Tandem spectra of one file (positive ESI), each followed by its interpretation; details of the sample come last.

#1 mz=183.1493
m/z 183.149 intensiteit 2 <C10H19N2O+ precursor>, m/z 159.969 intensiteit 1, m/z 156.138 intensiteit 10 <C9H18NO+ loss of HCN>, m/z 141.959 intensiteit 2, m/z 131.974 intensiteit 1, m/z 118.967 intensiteit 2, m/z 113.964 intensiteit 7, m/z 100.076 intensiteit 54 <C5H10NO+ loss of C5H9N>, m/z 85.065 intensiteit 1, m/z 84.081 intensiteit 2, m/z 83.049 intensiteit 5 <C5H7O+>, m/z 72.081 intensiteit 100 <C4H10N+>, m/z 57.070 intensiteit 20 <C4H9+>, m/z 55.055 intensiteit 2
The ion is C10H19N2O+. Estimated probability 1.00. Retention time: 5.7 min.

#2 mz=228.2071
m/z 208.977 intensiteit 2, m/z 187.038 intensiteit 2, m/z 183.149 intensiteit 67 <C10H19N2O+ loss of C2H7N>, m/z 164.021 intensiteit 4, m/z 163.940 intensiteit 4, m/z 163.049 intensiteit 2, m/z 163.019 intensiteit 3, m/z 156.139 intensiteit 48 <C9H18NO+ loss of C3H8N2>, m/z 141.984 intensiteit 2, m/z 128.950 intensiteit 3, m/z 119.974 intensiteit 2, m/z 108.882 intensiteit 2, m/z 72.081 intensiteit 100 <C4H10N+>, m/z 57.070 intensiteit 3
The ion is C12H26N3O+. Estimated probability 0.92. Retention time: 5.8 min.

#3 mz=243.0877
m/z 243.088 intensiteit 100 <C12H11N4O2+ precursor>, m/z 216.077 intensiteit 11 <C11H10N3O2+ loss of HCN>, m/z 200.082 intensiteit 3 <C11H10N3O+ loss of HNCO>, m/z 198.066 intensiteit 2 <C11H8N3O+ loss of CH3NO>, m/z 190.097 intensiteit 1, m/z 172.087 intensiteit 11 <C10H10N3+ loss of C2HNO2>
Level 2: lumichrome | C12H10N4O2 | [M+H]+ | Cc1cc2nc3[nH]c(=O)[nH]c(=O)c3nc2cc1C. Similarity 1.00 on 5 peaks. Retention time: 5.8 min.

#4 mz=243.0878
m/z 243.088 intensiteit 100 <C12H11N4O2+ precursor>, m/z 218.092 intensiteit 1, m/z 216.077 intensiteit 13 <C11H10N3O2+ loss of HCN>, m/z 200.082 intensiteit 3 <C11H10N3O+ loss of HNCO>, m/z 198.066 intensiteit 1 <C11H8N3O+ loss of CH3NO>, m/z 190.097 intensiteit 1, m/z 178.959 intensiteit 1, m/z 177.956 intensiteit 2, m/z 172.087 intensiteit 11 <C10H10N3+ loss of C2HNO2>
[M+H]+ of lumichrome (C12H10N4O2); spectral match. Cc1cc2nc3[nH]c(=O)[nH]c(=O)c3nc2cc1C A positional isomer or stereoisomer could give the same spectrum. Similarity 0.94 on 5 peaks. Retention time: 5.9 min.

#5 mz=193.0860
m/z 193.086 intensiteit 100 <C11H13O3+ precursor>, m/z 175.076 intensiteit 49 <C11H11O2+ loss of H2O>, m/z 169.991 intensiteit 2, m/z 161.060 intensiteit 10 <C10H9O2+ loss of CH4O>, m/z 160.052 intensiteit 4, m/z 151.980 intensiteit 1, m/z 151.076 intensiteit 5 <C9H11O2+ loss of C2H2O>, m/z 147.081 intensiteit 3 <C10H11O+ loss of CH2O2>, m/z 146.975 intensiteit 2, m/z 143.049 intensiteit 35 <C10H7O+ loss of CH6O2>, m/z 133.065 intensiteit 4 <C9H9O+ loss of C2H4O2>, m/z 129.020 intensiteit 3, m/z 115.054 intensiteit 26 <C9H7+ loss of C2H6O3>, m/z 105.070 intensiteit 2 <C8H9+ loss of C3H4O3>
The ion is C11H13O3+. Estimated probability 1.00. Retention time: 6.0 min.

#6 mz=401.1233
m/z 355.118 intensiteit 5 <C20H19O6+ loss of CH2O2>, m/z 259.061 intensiteit 6 <C14H11O5+>, m/z 249.076 intensiteit 100 <C13H13O5+>, m/z 231.066 intensiteit 15 <C13H11O4+>, m/z 221.081 intensiteit 8 <C12H13O4+>, m/z 203.070 intensiteit 5 <C12H11O3+>, m/z 199.076 intensiteit 3, m/z 199.039 intensiteit 4, m/z 161.060 intensiteit 3, m/z 153.055 intensiteit 7 <C8H9O3+>, m/z 141.055 intensiteit 3, m/z 139.039 intensiteit 18 <C7H7O3+>, m/z 111.044 intensiteit 3, m/z 109.029 intensiteit 4
Ion C21H21O8+, likely [M+H]+ of C21H20O8; structure open. Estimated probability 0.96. Retention time: 6.4 min.

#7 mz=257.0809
m/z 257.081 intensiteit 88 <C15H13O4+ precursor>, m/z 229.086 intensiteit 3 <C14H13O3+ loss of CO>, m/z 163.039 intensiteit 54 <C9H7O3+ loss of C6H6O>, m/z 137.023 intensiteit 7 <C7H5O3+>, m/z 135.044 intensiteit 12 <C8H7O2+>, m/z 123.044 intensiteit 100 <C7H7O2+>, m/z 121.065 intensiteit 2 <C8H9O+>, m/z 121.028 intensiteit 1 <C7H5O2+>, m/z 107.049 intensiteit 19 <C7H7O+>, m/z 95.049 intensiteit 16 <C6H7O+>
Level 2: Dihydrodaidzein | C15H12O4 | [M+H]+ | O=C1c2ccc(O)cc2OCC1c1ccc(O)cc1 A positional isomer or stereoisomer could give the same spectrum. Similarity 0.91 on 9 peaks. Retention time: 6.8 min.

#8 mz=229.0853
m/z 229.086 intensiteit 82 <C14H13O3+ precursor>, m/z 211.076 intensiteit 11 <C14H11O2+ loss of H2O>, m/z 183.080 intensiteit 9 <C13H11O+ loss of CH2O2>, m/z 174.026 intensiteit 21, m/z 165.020 intensiteit 20, m/z 145.065 intensiteit 4 <C10H9O+ loss of C4H4O2>, m/z 135.044 intensiteit 100 <C8H7O2+ loss of C6H6O>, m/z 121.028 intensiteit 3, m/z 120.057 intensiteit 3, m/z 119.049 intensiteit 28 <C8H7O+>, m/z 111.044 intensiteit 7 <C6H7O2+>, m/z 107.049 intensiteit 39 <C7H7O+>, m/z 95.049 intensiteit 3, m/z 91.054 intensiteit 13 <C7H7+ benzyl/tropylium>
Putatively Resveratrol (C14H12O3, [M+H]+): c1cc(O)ccc1C=Cc1cc(O)cc(O)c1 Isomers are not excluded. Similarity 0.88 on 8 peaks. Retention time: 6.8 min.

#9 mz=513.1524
m/z 467.036 intensiteit 5, m/z 257.081 intensiteit 100 <C15H13O4+>, m/z 163.039 intensiteit 21 <C9H7O3+>, m/z 123.044 intensiteit 37 <C7H7O2+>, m/z 112.998 intensiteit 4, m/z 110.990 intensiteit 5, m/z 95.049 intensiteit 6 <C6H7O+>, m/z 55.082 intensiteit 3
The ion is C30H25O8+. Estimated probability 0.91. Retention time: 6.8 min.

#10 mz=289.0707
m/z 289.071 intensiteit 100 <C15H13O6+ precursor>, m/z 271.060 intensiteit 3 <C15H11O5+ loss of H2O>, m/z 205.050 intensiteit 1 <C11H9O4+ loss of C4H4O2>, m/z 187.039 intensiteit 3 <C11H7O3+>, m/z 179.034 intensiteit 7 <C9H7O4+>, m/z 171.029 intensiteit 2 <C7H7O5+>, m/z 163.039 intensiteit 69 <C9H7O3+>, m/z 153.018 intensiteit 61 <C7H5O4+>, m/z 145.029 intensiteit 5 <C9H5O2+>, m/z 139.039 intensiteit 1 <C7H7O3+>, m/z 135.044 intensiteit 3 <C8H7O2+>, m/z 123.044 intensiteit 2 <C7H7O2+>, m/z 117.033 intensiteit 1 <C8H5O+>, m/z 111.008 intensiteit 3 <C5H3O3+>
Neutral formula C15H12O6 ([M+H]+); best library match Eriodictyol, SMILES O=C1CC(c2ccc(O)c(O)c2)Oc2cc(O)cc(O)c21. The spectrum does not separate it from O=C1c2cc(O)cc(O)c2OCC1c1ccc(O)c(O)c1. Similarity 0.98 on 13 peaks. Retention time: 7.0 min.

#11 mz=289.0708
m/z 289.071 intensiteit 100 <C15H13O6+ precursor>, m/z 271.060 intensiteit 4 <C15H11O5+ loss of H2O>, m/z 205.050 intensiteit 2 <C11H9O4+ loss of C4H4O2>, m/z 187.039 intensiteit 3 <C11H7O3+>, m/z 179.034 intensiteit 8 <C9H7O4+>, m/z 171.029 intensiteit 3 <C7H7O5+>, m/z 163.039 intensiteit 72 <C9H7O3+>, m/z 153.018 intensiteit 51 <C7H5O4+>, m/z 145.028 intensiteit 8 <C9H5O2+>, m/z 139.039 intensiteit 1 <C7H7O3+>, m/z 135.044 intensiteit 2 <C8H7O2+>, m/z 123.044 intensiteit 3 <C7H7O2+>, m/z 117.033 intensiteit 2 <C8H5O+>, m/z 111.008 intensiteit 2 <C5H3O3+>
Neutral formula C15H12O6 ([M+H]+); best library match Eriodictyol, SMILES O=C1CC(c2ccc(O)c(O)c2)Oc2cc(O)cc(O)c21. The isomer O=C1c2cc(O)cc(O)c2OCC1c1ccc(O)c(O)c1 fits about as well. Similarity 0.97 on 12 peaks. Retention time: 7.1 min.

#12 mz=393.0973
m/z 393.097 intensiteit 100 <C22H17O7+ precursor>, m/z 375.087 intensiteit 10 <C22H15O6+ loss of H2O>, m/z 287.056 intensiteit 19 <C15H11O6+>, m/z 273.040 intensiteit 35 <C14H9O6+>, m/z 269.045 intensiteit 5 <C15H9O5+>, m/z 260.227 intensiteit 2, m/z 255.031 intensiteit 4, m/z 245.045 intensiteit 5 <C13H9O5+>, m/z 227.034 intensiteit 2 <C13H7O4+>, m/z 198.036 intensiteit 2, m/z 147.044 intensiteit 3 <C9H7O2+>, m/z 107.049 intensiteit 10 <C7H7O+>, m/z 82.994 intensiteit 2, m/z 79.944 intensiteit 2
Ion formula probably C22H17O7+. Estimated probability 0.80. Retention time: 7.7 min.

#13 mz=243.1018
m/z 243.103 intensiteit 13 <C15H15O3+ precursor>, m/z 149.060 intensiteit 6 <C9H9O2+ loss of C6H6O>, m/z 137.060 intensiteit 3 <C8H9O2+>, m/z 133.065 intensiteit 94 <C9H9O+>, m/z 123.044 intensiteit 100 <C7H7O2+>, m/z 121.065 intensiteit 2 <C8H9O+>, m/z 107.049 intensiteit 63 <C7H7O+ hydroxybenzyl>, m/z 105.070 intensiteit 9 <C8H9+>, m/z 95.049 intensiteit 1
Putatively Equol (C15H14O3, [M+H]+): Oc1ccc(C2COc3cc(O)ccc3C2)cc1. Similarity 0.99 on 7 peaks. Retention time: 7.9 min.

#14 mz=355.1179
m/z 355.118 intensiteit 100 <C20H19O6+ precursor>, m/z 340.093 intensiteit 2 <C19H16O6+•>, m/z 308.898 intensiteit 2, m/z 231.064 intensiteit 3, m/z 216.079 intensiteit 9 <C13H12O3+•>, m/z 215.071 intensiteit 13 <C13H11O3+>, m/z 201.054 intensiteit 5 <C12H9O3+>, m/z 188.083 intensiteit 3 <C12H12O2+•>, m/z 187.075 intensiteit 5 <C12H11O2+>, m/z 183.044 intensiteit 14 <C12H7O2+>, m/z 173.060 intensiteit 2 <C11H9O2+>, m/z 155.153 intensiteit 2, m/z 155.049 intensiteit 3 <C11H7O+>, m/z 139.039 intensiteit 4 <C7H7O3+>
Ion C20H19O6+, likely [M+H]+ of C20H18O6; structure open. Estimated probability 0.92. Retention time: 8.1 min.

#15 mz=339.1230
m/z 339.123 intensiteit 29 <C20H19O5+ precursor>, m/z 269.119 intensiteit 5, m/z 255.102 intensiteit 86 <C16H15O3+ loss of C4H4O2>, m/z 245.081 intensiteit 8 <C14H13O4+ loss of C6H6O>, m/z 223.076 intensiteit 27 <C15H11O2+>, m/z 219.066 intensiteit 5 <C12H11O4+>, m/z 177.055 intensiteit 75 <C10H9O3+ feruloyl acylium>, m/z 175.075 intensiteit 11 <C11H11O2+>, m/z 161.060 intensiteit 5 <C10H9O2+>, m/z 151.076 intensiteit 8 <C9H11O2+>, m/z 151.039 intensiteit 7 <C8H7O3+>, m/z 147.044 intensiteit 100 <C9H7O2+ coumaroyl acylium>, m/z 145.029 intensiteit 16 <C9H5O2+>, m/z 131.049 intensiteit 16 <C9H7O+>
Demethoxycurcumin, C20H18O5, [M+H]+, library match (level 2). SMILES COc1cc(C=CC(=O)CC(=O)C=Cc2ccc(O)cc2)ccc1O. Retention time: 8.2 min.

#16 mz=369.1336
m/z 369.133 intensiteit 11 <C21H21O6+ precursor>, m/z 299.130 intensiteit 3, m/z 285.112 intensiteit 53 <C17H17O4+ loss of C4H4O2>, m/z 253.086 intensiteit 15 <C16H13O3+>, m/z 245.081 intensiteit 10 <C14H13O4+>, m/z 221.060 intensiteit 3 <C15H9O2+>, m/z 219.066 intensiteit 7 <C12H11O4+>, m/z 177.055 intensiteit 100 <C10H9O3+>, m/z 175.076 intensiteit 18 <C11H11O2+>, m/z 161.060 intensiteit 24 <C10H9O2+>, m/z 151.075 intensiteit 15 <C9H11O2+>, m/z 151.039 intensiteit 5 <C8H7O3+>, m/z 145.029 intensiteit 23 <C9H5O2+>, m/z 137.060 intensiteit 5 <C8H9O2+>
[M+H]+, C21H20O6, COc1cc(C=CC(=O)CC(=O)C=Cc2ccc(O)c(OC)c2)ccc1O, curcumin [level 2] Alternative with the same formula: COc1ccc(C=CC(=O)CC(=O)C=Cc2cccc(O)c2OC)cc1O. Retention time: 8.3 min.

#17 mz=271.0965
m/z 271.096 intensiteit 93 <C16H15O4+ precursor>, m/z 243.102 intensiteit 5 <C15H15O3+ loss of CO>, m/z 177.055 intensiteit 47 <C10H9O3+ loss of C6H6O>, m/z 151.039 intensiteit 12 <C8H7O3+>, m/z 149.060 intensiteit 14 <C9H9O2+>, m/z 123.044 intensiteit 100 <C7H7O2+>, m/z 121.065 intensiteit 8 <C8H9O+>, m/z 119.049 intensiteit 2 <C8H7O+>, m/z 113.002 intensiteit 1, m/z 107.049 intensiteit 18 <C7H7O+>, m/z 95.049 intensiteit 17 <C6H7O+>, m/z 81.048 intensiteit 1, m/z 70.083 intensiteit 1
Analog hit: Dihydrodaidzein | O=C1c2ccc(O)cc2OCC1c1ccc(O)cc1 | [M+H]+ | delta +14.0157 | +CH2. Ion C16H15O4+, neutral C16H14O4. Most simply one more CH2 (methylated form or homolog), position undetermined. The scaffold is a hypothesis. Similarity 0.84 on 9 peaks. Retention time: 8.5 min.

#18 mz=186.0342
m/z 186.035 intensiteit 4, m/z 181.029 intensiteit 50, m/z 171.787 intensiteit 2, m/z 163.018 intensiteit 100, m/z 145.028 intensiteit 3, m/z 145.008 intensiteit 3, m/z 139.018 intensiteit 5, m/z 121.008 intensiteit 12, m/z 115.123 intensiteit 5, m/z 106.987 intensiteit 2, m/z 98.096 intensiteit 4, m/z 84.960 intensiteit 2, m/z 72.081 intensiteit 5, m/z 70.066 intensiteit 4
Not annotated. Retention time: 8.7 min.

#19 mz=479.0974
m/z 479.097 intensiteit 100 <C25H19O10+ precursor>, m/z 461.081 intensiteit 8, m/z 435.109 intensiteit 36 <C24H19O8+ loss of CO2>, m/z 297.039 intensiteit 27 <C16H9O6+>, m/z 287.056 intensiteit 8 <C15H11O6+>, m/z 286.046 intensiteit 11, m/z 257.044 intensiteit 49 <C14H9O5+>, m/z 215.013 intensiteit 5, m/z 165.013 intensiteit 5, m/z 153.018 intensiteit 6 <C7H5O4+>, m/z 122.852 intensiteit 5
Ion C25H19O10+, likely [M+H]+ of C25H18O10; structure open. Estimated probability 0.95. Retention time: 9.3 min.
Candidates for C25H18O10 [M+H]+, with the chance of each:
COc1cc(C2Oc3cc(O)c4c(=O)cc(-c5ccc(O)cc5)oc4c3OC2C(=O)O)ccc1O (in silico) (0.12)
COc1cc(C2Oc3cc4oc(-c5ccc(O)cc5)cc(=O)c4c(O)c3OC2C(=O)O)ccc1O (in silico) (0.09)
not listed (0.79)

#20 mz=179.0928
m/z 179.093 intensiteit 17 <C8H11N4O+ precursor>, m/z 161.082 intensiteit 2, m/z 138.066 intensiteit 1, m/z 137.082 intensiteit 100 <C6H9N4+ loss of C2H2O>, m/z 120.056 intensiteit 5 <C6H6N3+ loss of C2H5NO>, m/z 110.071 intensiteit 3, m/z 97.040 intensiteit 3, m/z 96.056 intensiteit 4, m/z 95.060 intensiteit 19 <C5H7N2+ loss of C3H4N2O>, m/z 69.045 intensiteit 4, m/z 68.050 intensiteit 3
The ion is C8H11N4O+. Estimated probability 1.00. Retention time: 15.1 min.

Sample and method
Sample origin: Gordonibacter urolithinfaciens
MS platform: Q Exactive
Preparation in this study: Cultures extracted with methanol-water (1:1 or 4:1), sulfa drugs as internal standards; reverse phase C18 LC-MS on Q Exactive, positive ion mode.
Time: 120 h
Setting: anaerobic
Extract: methanol-water 1:1
Method: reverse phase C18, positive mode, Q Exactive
Material: bacterial culture
Medium: PBS 1x enriched with chemical compounds
Study: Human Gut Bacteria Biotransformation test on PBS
